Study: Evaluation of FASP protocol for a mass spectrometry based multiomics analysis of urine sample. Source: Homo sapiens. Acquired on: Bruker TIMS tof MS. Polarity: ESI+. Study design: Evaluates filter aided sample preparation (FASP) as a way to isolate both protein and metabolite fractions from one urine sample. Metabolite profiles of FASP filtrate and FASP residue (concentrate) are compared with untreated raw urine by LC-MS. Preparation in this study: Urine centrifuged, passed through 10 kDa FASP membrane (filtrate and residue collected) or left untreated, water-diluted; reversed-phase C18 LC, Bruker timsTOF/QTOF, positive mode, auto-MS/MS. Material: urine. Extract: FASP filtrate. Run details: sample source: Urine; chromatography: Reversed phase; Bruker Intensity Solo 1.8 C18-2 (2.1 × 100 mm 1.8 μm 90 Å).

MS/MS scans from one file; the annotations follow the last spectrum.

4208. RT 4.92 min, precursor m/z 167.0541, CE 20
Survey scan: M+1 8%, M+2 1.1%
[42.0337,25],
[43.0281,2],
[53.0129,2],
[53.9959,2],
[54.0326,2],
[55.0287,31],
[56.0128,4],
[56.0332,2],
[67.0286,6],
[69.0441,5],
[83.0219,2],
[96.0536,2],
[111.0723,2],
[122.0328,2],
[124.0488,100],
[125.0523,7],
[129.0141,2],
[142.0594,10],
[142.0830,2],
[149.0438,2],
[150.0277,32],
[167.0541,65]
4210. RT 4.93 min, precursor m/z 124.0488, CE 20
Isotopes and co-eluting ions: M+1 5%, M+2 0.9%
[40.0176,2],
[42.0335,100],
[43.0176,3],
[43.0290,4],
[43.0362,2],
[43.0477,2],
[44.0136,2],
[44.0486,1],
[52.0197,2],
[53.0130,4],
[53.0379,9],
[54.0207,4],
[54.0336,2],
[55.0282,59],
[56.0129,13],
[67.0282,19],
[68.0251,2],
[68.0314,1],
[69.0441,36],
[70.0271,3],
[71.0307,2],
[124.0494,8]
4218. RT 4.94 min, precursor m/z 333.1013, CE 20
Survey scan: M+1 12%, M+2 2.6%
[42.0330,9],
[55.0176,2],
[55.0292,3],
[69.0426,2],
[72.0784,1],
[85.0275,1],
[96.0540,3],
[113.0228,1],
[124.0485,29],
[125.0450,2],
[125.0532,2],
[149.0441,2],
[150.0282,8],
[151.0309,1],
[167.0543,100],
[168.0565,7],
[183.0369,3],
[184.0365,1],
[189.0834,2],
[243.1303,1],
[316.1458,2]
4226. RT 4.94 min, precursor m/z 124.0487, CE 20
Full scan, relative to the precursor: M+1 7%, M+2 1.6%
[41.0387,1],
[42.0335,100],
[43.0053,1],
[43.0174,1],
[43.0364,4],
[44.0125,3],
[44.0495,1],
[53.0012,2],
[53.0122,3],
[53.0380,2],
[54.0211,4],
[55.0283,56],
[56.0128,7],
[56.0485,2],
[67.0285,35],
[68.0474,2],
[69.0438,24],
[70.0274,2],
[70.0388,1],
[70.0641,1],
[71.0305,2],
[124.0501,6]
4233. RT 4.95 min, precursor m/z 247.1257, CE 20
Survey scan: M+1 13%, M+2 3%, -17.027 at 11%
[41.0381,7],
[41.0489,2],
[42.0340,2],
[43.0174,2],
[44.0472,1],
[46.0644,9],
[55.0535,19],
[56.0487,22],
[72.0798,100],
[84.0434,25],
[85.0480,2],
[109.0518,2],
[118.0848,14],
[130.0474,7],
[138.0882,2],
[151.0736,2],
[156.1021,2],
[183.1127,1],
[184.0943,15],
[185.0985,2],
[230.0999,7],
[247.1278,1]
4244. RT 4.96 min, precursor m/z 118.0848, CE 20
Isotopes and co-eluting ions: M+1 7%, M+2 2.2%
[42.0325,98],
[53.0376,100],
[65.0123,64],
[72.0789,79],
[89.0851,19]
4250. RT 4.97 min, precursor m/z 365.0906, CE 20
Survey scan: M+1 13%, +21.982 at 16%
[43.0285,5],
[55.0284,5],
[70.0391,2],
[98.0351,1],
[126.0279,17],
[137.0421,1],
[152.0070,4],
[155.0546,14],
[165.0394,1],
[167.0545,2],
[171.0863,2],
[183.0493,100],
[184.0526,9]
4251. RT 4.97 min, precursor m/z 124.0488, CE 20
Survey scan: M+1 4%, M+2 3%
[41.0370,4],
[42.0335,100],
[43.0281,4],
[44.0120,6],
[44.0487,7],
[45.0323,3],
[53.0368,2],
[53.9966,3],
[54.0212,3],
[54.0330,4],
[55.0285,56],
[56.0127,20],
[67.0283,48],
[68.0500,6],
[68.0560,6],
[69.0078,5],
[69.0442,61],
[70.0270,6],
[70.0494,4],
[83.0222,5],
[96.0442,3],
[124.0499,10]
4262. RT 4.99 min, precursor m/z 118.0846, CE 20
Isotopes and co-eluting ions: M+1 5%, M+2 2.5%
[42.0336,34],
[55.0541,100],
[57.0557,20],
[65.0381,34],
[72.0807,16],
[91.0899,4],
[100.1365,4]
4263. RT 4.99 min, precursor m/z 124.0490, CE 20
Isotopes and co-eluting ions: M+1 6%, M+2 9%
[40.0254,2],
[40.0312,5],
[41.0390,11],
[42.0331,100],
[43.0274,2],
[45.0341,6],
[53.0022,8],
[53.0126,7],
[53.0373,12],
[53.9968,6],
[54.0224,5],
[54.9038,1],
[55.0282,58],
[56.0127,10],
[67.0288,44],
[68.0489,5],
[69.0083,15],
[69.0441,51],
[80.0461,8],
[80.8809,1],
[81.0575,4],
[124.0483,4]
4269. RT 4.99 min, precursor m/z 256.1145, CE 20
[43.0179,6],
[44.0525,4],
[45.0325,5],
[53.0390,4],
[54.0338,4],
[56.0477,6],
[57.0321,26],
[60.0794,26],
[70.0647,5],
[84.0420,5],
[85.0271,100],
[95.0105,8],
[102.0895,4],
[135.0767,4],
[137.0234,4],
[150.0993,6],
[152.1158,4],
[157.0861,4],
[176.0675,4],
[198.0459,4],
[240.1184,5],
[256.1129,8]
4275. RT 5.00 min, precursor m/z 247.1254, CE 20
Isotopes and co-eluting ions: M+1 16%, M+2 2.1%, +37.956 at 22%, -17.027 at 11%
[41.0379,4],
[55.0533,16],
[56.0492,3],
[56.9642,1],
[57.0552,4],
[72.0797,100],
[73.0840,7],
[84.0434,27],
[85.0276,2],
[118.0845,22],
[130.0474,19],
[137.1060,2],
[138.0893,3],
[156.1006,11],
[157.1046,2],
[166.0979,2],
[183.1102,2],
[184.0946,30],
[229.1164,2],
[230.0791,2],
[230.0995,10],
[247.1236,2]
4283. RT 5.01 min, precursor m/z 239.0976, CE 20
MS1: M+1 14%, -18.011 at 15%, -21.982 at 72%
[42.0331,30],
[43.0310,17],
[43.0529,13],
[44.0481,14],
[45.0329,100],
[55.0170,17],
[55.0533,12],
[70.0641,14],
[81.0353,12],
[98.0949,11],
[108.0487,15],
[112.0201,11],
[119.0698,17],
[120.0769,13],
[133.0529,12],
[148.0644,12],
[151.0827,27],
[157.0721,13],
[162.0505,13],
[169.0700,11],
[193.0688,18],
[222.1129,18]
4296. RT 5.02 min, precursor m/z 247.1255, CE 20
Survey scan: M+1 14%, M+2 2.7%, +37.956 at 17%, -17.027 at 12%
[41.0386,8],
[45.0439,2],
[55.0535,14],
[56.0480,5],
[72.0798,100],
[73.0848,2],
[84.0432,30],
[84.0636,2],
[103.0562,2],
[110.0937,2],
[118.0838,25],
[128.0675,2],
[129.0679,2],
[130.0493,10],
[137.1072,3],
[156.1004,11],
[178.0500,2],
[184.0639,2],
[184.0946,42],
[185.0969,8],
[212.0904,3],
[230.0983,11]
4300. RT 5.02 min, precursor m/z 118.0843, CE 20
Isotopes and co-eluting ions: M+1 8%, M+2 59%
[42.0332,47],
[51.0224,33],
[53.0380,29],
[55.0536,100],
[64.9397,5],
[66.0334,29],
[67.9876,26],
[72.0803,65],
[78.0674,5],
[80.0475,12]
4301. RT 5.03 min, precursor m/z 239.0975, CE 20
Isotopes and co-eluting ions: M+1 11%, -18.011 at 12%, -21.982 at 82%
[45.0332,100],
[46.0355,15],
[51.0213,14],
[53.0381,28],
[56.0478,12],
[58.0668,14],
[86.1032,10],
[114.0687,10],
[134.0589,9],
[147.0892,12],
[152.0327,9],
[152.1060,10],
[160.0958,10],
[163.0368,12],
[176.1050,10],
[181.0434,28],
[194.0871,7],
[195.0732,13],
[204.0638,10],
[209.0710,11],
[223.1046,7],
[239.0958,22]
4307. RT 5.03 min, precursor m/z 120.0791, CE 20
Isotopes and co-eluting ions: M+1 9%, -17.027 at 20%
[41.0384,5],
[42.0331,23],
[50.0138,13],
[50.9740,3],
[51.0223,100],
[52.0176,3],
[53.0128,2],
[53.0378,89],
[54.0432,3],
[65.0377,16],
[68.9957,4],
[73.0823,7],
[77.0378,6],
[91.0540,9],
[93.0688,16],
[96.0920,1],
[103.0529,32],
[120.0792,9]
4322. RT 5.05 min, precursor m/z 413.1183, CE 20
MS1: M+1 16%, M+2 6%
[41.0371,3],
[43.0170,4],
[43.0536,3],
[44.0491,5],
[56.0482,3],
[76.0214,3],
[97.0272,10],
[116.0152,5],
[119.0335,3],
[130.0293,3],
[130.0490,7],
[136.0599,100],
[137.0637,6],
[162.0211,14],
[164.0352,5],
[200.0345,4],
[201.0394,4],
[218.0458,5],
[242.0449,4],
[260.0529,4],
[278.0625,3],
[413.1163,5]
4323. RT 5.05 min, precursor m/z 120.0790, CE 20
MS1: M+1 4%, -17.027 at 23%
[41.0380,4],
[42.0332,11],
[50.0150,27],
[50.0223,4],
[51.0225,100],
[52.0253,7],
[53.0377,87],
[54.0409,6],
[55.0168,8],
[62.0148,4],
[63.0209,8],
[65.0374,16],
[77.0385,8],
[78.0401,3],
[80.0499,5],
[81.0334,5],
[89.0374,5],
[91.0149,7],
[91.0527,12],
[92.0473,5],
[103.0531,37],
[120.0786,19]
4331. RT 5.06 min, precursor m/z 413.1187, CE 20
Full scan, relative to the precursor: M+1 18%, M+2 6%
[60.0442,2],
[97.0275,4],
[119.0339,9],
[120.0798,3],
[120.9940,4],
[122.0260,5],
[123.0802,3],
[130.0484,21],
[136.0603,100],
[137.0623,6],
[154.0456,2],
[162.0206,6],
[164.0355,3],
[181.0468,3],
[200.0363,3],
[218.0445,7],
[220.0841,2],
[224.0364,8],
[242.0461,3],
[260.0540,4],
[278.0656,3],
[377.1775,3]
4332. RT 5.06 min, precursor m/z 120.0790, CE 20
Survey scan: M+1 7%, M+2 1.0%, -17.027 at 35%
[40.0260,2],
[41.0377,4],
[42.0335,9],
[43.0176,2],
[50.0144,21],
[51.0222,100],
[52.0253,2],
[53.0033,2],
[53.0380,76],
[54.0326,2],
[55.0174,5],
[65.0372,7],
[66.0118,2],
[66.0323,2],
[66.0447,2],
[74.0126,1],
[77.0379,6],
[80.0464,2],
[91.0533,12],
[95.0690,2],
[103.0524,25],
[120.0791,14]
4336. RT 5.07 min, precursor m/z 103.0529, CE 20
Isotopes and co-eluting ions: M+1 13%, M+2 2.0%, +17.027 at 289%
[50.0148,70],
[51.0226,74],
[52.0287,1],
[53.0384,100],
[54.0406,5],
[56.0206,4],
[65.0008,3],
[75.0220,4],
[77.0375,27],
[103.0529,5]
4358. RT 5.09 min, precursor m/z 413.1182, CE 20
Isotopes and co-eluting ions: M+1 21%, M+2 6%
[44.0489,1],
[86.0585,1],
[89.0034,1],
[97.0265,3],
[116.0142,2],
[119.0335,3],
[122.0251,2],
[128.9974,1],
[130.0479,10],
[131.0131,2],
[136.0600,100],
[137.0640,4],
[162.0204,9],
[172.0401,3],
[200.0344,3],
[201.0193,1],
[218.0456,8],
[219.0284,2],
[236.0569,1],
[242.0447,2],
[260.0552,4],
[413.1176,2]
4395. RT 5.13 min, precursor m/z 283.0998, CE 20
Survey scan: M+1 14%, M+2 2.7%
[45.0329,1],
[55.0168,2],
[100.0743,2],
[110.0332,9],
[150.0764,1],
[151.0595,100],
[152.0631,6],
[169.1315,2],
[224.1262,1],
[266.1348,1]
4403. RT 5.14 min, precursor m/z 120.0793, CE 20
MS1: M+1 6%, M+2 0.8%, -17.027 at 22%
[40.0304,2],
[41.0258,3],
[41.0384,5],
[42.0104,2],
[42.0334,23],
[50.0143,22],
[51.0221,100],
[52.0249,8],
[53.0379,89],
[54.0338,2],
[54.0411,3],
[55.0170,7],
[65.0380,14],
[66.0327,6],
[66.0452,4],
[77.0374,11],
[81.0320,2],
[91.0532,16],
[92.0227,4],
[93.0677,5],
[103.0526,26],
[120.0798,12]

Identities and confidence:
4208 (167.0541): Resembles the [M+H]+ spectrum of 7-MeG (Cn1cnc2[nH]c(=N)nc(O)c21, m/z 166.0723); the precursor differs by +O -HN. So [M+H]+ of C6H6N4O2. The scaffold is a hypothesis.
Fragment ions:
  167.0541: precursor
  150.0277: C6H4N3O2+ loss of NH3
  149.0438: C6H5N4O+ loss of H2O
  124.0488: C5H6N3O+ loss of HNCO
  122.0328: C5H4N3O+ loss of CH3NO
  69.0441: C3H5N2+ loss of C3H2N2O2
  67.0286: C3H3N2+ loss of C3H4N2O2
  42.0337: C2H4N+ loss of C4H3N3O2
4210 (124.0488): Composition C5H6N3O+; not identified further.
Fragment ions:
  124.0494: precursor
  69.0441: C3H5N2+ loss of C2HNO
  67.0282: C3H3N2+ loss of C2H3NO
  56.0129: C2H2NO+ loss of C3H4N2
  55.0282: C2H3N2+ loss of C3H3NO
  53.0379: C4H5+ loss of CHN3O
  53.0130: C2HN2+ loss of C3H5NO
  42.0335: C2H4N+ loss of C3H2N2O
4218 (333.1013): Composition C12H13N8O4+; not identified further. Likely class: Imidazopyrimidines.
Fragment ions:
  167.0543: C6H7N4O2+ loss of C6H6N4O2
  150.0282: C6H4N3O2+ loss of C6H9N5O2
  42.0330: C2H4N+
4226 (124.0487): Likely formula C5H5N3O ([M+H]+, ion C5H6N3O+).
Fragment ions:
  124.0501: precursor
  69.0438: C3H5N2+ loss of C2HNO
  67.0285: C3H3N2+ loss of C2H3NO
  56.0128: C2H2NO+ loss of C3H4N2
  55.0283: C2H3N2+ loss of C3H3NO
  42.0335: C2H4N+ loss of C3H2N2O
4233 (247.1257): Composition C10H19N2O5+; not identified further. Likely class: Carboxylic acids and derivatives.
Fragment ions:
  247.1278: precursor
  230.0999: C10H16NO5+ loss of NH3
  184.0943: C9H14NO3+ loss of CH5NO2
  130.0474: C5H8NO3+ loss of C5H11NO2
  118.0848: C5H12NO2+ loss of C5H7NO3
  84.0434: C4H6NO+ loss of C6H13NO4
  72.0798: C4H10N+ loss of C6H9NO5
  56.0487: C3H6N+ loss of C7H13NO5
  55.0535: C4H7+ loss of C6H12N2O5
  46.0644: C2H8N+
  41.0381: C3H5+
4244 (118.0848): Composition C5H12NO2+; not identified further. Possibly formed in the source.
Fragment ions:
  72.0789: C4H10N+ loss of CH2O2
  53.0376: C4H5+ loss of CH7NO2
  42.0325: C2H4N+ loss of C3H8O2
4250 (365.0906): Composition C12H13N8O6+; not identified further. Likely class: Imidazopyrimidines.
Fragment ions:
  183.0493: C6H7N4O3+ loss of C6H6N4O3
  55.0284: C2H3N2+
4251 (124.0488): Composition C5H6N3O+; not identified further. Possibly formed in the source.
Fragment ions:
  124.0499: precursor
  83.0222: C3H3N2O+ loss of C2H3N
  70.0270: C3H4NO+ loss of C2H2N2
  69.0442: C3H5N2+ loss of C2HNO
  69.0078: C2HN2O+ loss of C3H5N
  68.0500: C4H6N+ loss of CN2O
  67.0283: C3H3N2+ loss of C2H3NO
  56.0127: C2H2NO+ loss of C3H4N2
  55.0285: C2H3N2+ loss of C3H3NO
  44.0120: CH2NO+ loss of C4H4N2
  42.0335: C2H4N+ loss of C3H2N2O
  41.0370: C3H5+ loss of C2HN3O
4262 (118.0846): Level 3: C5H11NO2 | [M+H]+ | VALINE or isomer | CC(C)C(N)C(=O)O. Class: Carboxylic acids and derivatives. Possibly an in-source product of 4275.
Fragment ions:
  72.0807: C4H10N+ loss of CH2O2
  65.0381: C5H5+ loss of 2 H2O + NH3
  55.0541: C4H7+ loss of CH5NO2
  42.0336: C2H4N+ loss of C3H8O2
4263 (124.0490): Composition C5H6N3O+; not identified further. Possibly formed in the source.
Fragment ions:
  124.0483: precursor
  69.0441: C3H5N2+ loss of C2HNO
  69.0083: C2HN2O+ loss of C3H5N
  68.0489: C4H6N+ loss of CN2O
  67.0288: C3H3N2+ loss of C2H3NO
  56.0127: C2H2NO+ loss of C3H4N2
  55.0282: C2H3N2+ loss of C3H3NO
  53.9968: C2NO+ loss of C3H6N2
  53.0373: C4H5+ loss of CHN3O
  53.0126: C2HN2+ loss of C3H5NO
  53.0022: C3HO+ loss of C2H5N3
  42.0331: C2H4N+ loss of C3H2N2O
  41.0390: C3H5+ loss of C2HN3O
4269 (256.1145): Composition C12H18NO5+; not identified further.
Fragment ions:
  102.0895: C5H12NO+ loss of C7H6O4
  95.0105: C5H3O2+ loss of C7H15NO3
  85.0271: C4H5O2+ loss of C8H13NO3
  70.0647: C4H8N+ loss of C8H10O5
  60.0794: C3H10N+ loss of C9H8O5
  57.0321: C3H5O+ loss of C9H13NO4
  56.0477: C3H6N+
  54.0338: C3H4N+
  53.0390: C4H5+
  45.0325: C2H5O+
  43.0179: C2H3O+
Candidates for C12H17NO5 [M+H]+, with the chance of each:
  2-furoylcarnitine, C[N+](C)(C)CC(CC(=O)[O-])OC(=O)c1ccco1 (52%)
  something else (48%)
4275 (247.1254): Composition C10H19N2O5+; not identified further. Likely class: Carboxylic acids and derivatives.
Fragment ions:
  230.0995: C10H16NO5+ loss of NH3
  184.0946: C9H14NO3+ loss of CH5NO2
  156.1006: C8H14NO2+ loss of C2H5NO3
  130.0474: C5H8NO3+ loss of C5H11NO2
  118.0845: C5H12NO2+ loss of C5H7NO3
  84.0434: C4H6NO+ loss of C6H13NO4
  72.0797: C4H10N+ loss of C6H9NO5
  55.0533: C4H7+ loss of C6H12N2O5
4283 (239.0976): Composition C9H16N2NaO4+; not identified further. Another ion of the same compound would help confirm this.
Fragment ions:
  162.0505: C7H9NNaO2+ loss of C2H7NO2
  151.0827: C6H12N2NaO+ loss of C3H4O3
  120.0769: C6H11NNa+ loss of C3H5NO4
  119.0698: C5H11O3+ loss of C4H5N2NaO
  98.0949: C6H12N+ loss of C3H4NNaO4
  70.0641: C4H8N+ loss of C5H8NNaO4
  55.0533: C4H7+ loss of C5H9N2NaO4
  45.0329: C2H5O+ loss of C7H11N2NaO3
  44.0481: C2H6N+ loss of C7H10NNaO4
  43.0529: C3H7+ loss of C6H9N2NaO4
  42.0331: C2H4N+ loss of C7H12NNaO4
4296 (247.1255): Composition C10H19N2O5+; not identified further. Likely class: Carboxylic acids and derivatives.
Fragment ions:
  184.0946: C9H14NO3+ loss of CH5NO2
  156.1004: C8H14NO2+ loss of C2H5NO3
  130.0493: C5H8NO3+ loss of C5H11NO2
  118.0838: C5H12NO2+ loss of C5H7NO3
  84.0432: C4H6NO+ loss of C6H13NO4
  72.0798: C4H10N+ loss of C6H9NO5
  56.0480: C3H6N+ loss of C7H13NO5
  55.0535: C4H7+ loss of C6H12N2O5
  41.0386: C3H5+
4300 (118.0843): Composition C5H12NO2+; not identified further. Possibly formed in the source.
Fragment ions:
  72.0803: C4H10N+ loss of CH2O2
  66.0334: C4H4N+ loss of CH8O2
  55.0536: C4H7+ loss of CH5NO2
  53.0380: C4H5+ loss of CH7NO2
  51.0224: C4H3+ loss of CH9NO2
  42.0332: C2H4N+ loss of C3H8O2
4301 (239.0975): Composition C9H16N2NaO4+; not identified further. Another ion of the same compound would help confirm this.
Fragment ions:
  163.0368: C7H8NaO3+ loss of C2H8N2O
  160.0958: C7H14NO3+ loss of C2H2NNaO
  152.1060: C9H14NO+ loss of H2NNaO3
  134.0589: C8H8NO+ loss of CH8NNaO3
  56.0478: C3H6N+ loss of C6H10NNaO4
  53.0381: C4H5+ loss of C5H11N2NaO4
  45.0332: C2H5O+ loss of C7H11N2NaO3
4307 (120.0791): Composition C8H10N+; not identified further.
Fragment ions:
  120.0792: precursor
  103.0529: C8H7+ loss of NH3
  93.0688: C7H9+ loss of HCN
  91.0540: C7H7+ loss of CH3N
  77.0378: C6H5+ loss of C2H5N
  65.0377: C5H5+ loss of C3H5N
  53.0378: C4H5+ loss of C4H5N
  51.0223: C4H3+ loss of C4H7N
  42.0331: C2H4N+ loss of C6H6
  41.0384: C3H5+ loss of C5H5N
4322 (413.1183): Likely formula C15H20N6O6S ([M+H]+, ion C15H21N6O6S+). Likely class: 5'-deoxyribonucleosides.
Fragment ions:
  162.0211: C5H8NO3S+
  130.0490: C5H8NO3+
  116.0152: C4H6NOS+
  97.0272: C5H5O2+
  44.0491: C2H6N+
Candidates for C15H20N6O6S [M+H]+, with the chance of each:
  CC(=O)NC(CSCC1OC(n2cnc3c(N)ncnc32)C(O)C1O)C(=O)O (in silico) (22%)
  something else (78%)
4323 (120.0790): Composition C8H10N+; not identified further.
Fragment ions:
  120.0786: precursor
  103.0531: C8H7+ loss of NH3
  92.0473: C6H6N+ loss of C2H4
  91.0527: C7H7+ loss of CH3N
  89.0374: C7H5+ loss of CH5N
  80.0499: C5H6N+ loss of C3H4
  77.0385: C6H5+ loss of C2H5N
  65.0374: C5H5+ loss of C3H5N
  63.0209: C5H3+ loss of C3H7N
  53.0377: C4H5+ loss of C4H5N
  51.0225: C4H3+ loss of C4H7N
  42.0332: C2H4N+ loss of C6H6
4331 (413.1187): Likely formula C15H20N6O6S ([M+H]+, ion C15H21N6O6S+). Likely class: 5'-deoxyribonucleosides.
Fragment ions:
  224.0364: C10H10NO3S+ loss of C5H11N5O3
  162.0206: C5H8NO3S+
  130.0484: C5H8NO3+
  122.0260: C3H8NO2S+
  97.0275: C5H5O2+
Candidates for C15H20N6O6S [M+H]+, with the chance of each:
  CC(=O)NC(CSCC1OC(n2cnc3c(N)ncnc32)C(O)C1O)C(=O)O (in silico) (22%)
  something else (78%)
4332 (120.0790): Composition C8H10N+; not identified further.
Fragment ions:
  120.0791: precursor
  103.0524: C8H7+ loss of NH3
  91.0533: C7H7+ loss of CH3N
  77.0379: C6H5+ loss of C2H5N
  65.0372: C5H5+ loss of C3H5N
  53.0380: C4H5+ loss of C4H5N
  51.0222: C4H3+ loss of C4H7N
  42.0335: C2H4N+ loss of C6H6
4336 (103.0529): Ion formula probably C8H7+.
Fragment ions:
  103.0529: precursor
  77.0375: C6H5+ loss of C2H2
  53.0384: C4H5+ loss of C4H2
  51.0226: C4H3+ loss of C4H4
4358 (413.1182): Likely formula C15H20N6O6S ([M+H]+, ion C15H21N6O6S+). Likely class: 5'-deoxyribonucleosides.
Fragment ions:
  413.1176: precursor
  162.0204: C5H8NO3S+
Candidates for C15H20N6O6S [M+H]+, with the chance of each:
  CC(=O)NC(CSCC1OC(n2cnc3c(N)ncnc32)C(O)C1O)C(=O)O (in silico) (22%)
  something else (78%)
4395 (283.0998): Likely formula C11H14N4O5 ([M+H]+, ion C11H15N4O5+). Likely class: Purine nucleosides.
Fragment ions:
  110.0332: C4H4N3O+ loss of C7H11NO4
Candidates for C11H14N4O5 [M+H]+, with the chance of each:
  1-Methylinosine, Cn1cnc2c(ncn2C2OC(CO)C(O)C2O)c1=O (14%)
  6-O-methylinosine, COc1ncnc2c1ncn2C1OC(CO)C(O)C1O (9%)
  something else (77%)
4403 (120.0793): Composition C8H10N+; not identified further.
Fragment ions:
  120.0798: precursor
  103.0526: C8H7+ loss of NH3
  93.0677: C7H9+ loss of HCN
  91.0532: C7H7+ loss of CH3N
  77.0374: C6H5+ loss of C2H5N
  66.0327: C4H4N+ loss of C4H6
  65.0380: C5H5+ loss of C3H5N
  53.0379: C4H5+ loss of C4H5N
  51.0221: C4H3+ loss of C4H7N
  42.0334: C2H4N+ loss of C6H6
  41.0384: C3H5+ loss of C5H5N
